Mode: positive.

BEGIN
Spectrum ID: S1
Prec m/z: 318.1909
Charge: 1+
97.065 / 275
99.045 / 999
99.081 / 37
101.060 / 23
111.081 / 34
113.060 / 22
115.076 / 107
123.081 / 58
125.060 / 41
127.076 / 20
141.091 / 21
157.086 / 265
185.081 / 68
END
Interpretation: Composition C15H28NO6+; not identified further. (p = 0.98). It comes off at 454 s.
Assigned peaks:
97.065 C6H9O+
99.045 C5H7O2+
115.076 C6H11O2+
125.060 C7H9O2+
157.086 C8H13O3+
185.081 C9H13O4+

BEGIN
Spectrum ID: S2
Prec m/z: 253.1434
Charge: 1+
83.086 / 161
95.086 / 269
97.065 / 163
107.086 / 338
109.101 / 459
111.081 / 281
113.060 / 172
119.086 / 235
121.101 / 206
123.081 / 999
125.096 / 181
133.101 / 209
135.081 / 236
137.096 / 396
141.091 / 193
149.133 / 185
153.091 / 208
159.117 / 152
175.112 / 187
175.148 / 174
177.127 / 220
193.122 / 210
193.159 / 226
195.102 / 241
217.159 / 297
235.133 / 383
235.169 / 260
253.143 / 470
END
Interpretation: Composition C14H21O4+; not identified further. (p = 0.99). It comes off at 457 s.
Assigned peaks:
83.086 C6H11+
95.086 C7H11+
97.065 C6H9O+
107.086 C8H11+
109.101 C8H13+
111.081 C7H11O+
113.060 C6H9O2+
119.086 C9H11+
125.096 C8H13O+
133.101 C10H13+
135.081 C9H11O+
141.091 C8H13O2+
149.133 C11H17+
153.091 C9H13O2+
159.117 C12H15+ loss of C2H6O4
175.112 C12H15O+ loss of C2H6O3
175.148 C13H19+ loss of CH2O4
177.127 C12H17O+ loss of C2H4O3
193.122 C12H17O2+ loss of C2H4O2
195.102 C11H15O3+ loss of C3H6O
235.133 C14H19O3+ loss of H2O
253.143 C14H21O4+ precursor

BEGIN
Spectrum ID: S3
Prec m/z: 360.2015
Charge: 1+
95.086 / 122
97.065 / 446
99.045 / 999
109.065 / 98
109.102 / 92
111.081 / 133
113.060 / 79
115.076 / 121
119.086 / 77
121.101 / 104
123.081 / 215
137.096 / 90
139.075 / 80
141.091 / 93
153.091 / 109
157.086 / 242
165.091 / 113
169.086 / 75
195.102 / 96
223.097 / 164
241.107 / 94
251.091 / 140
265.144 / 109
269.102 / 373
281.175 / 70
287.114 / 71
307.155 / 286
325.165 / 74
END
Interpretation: C17H30NO7+; most likely C17H26O7 as [M+NH4]+. No structure assigned. (p = 0.92). It comes off at 457 s.
Assigned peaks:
95.086 C7H11+
97.065 C6H9O+
99.045 C5H7O2+
109.065 C7H9O+
109.102 C8H13+
111.081 C7H11O+
113.060 C6H9O2+
115.076 C6H11O2+
119.086 C9H11+
139.075 C8H11O2+
141.091 C8H13O2+
153.091 C9H13O2+
157.086 C8H13O3+
165.091 C10H13O2+
169.086 C9H13O3+
195.102 C11H15O3+
241.107 C12H17O5+
265.144 C15H21O4+ loss of C2H9NO3
287.114 C13H19O7+ loss of C4H11N
307.155 C17H23O5+ loss of 2 H2O + NH3
325.165 C17H25O6+ loss of H2O + NH3

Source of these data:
Mass spectrometer: Q Exactive
Sample metadata: method: positive mode; run type: blank
Study: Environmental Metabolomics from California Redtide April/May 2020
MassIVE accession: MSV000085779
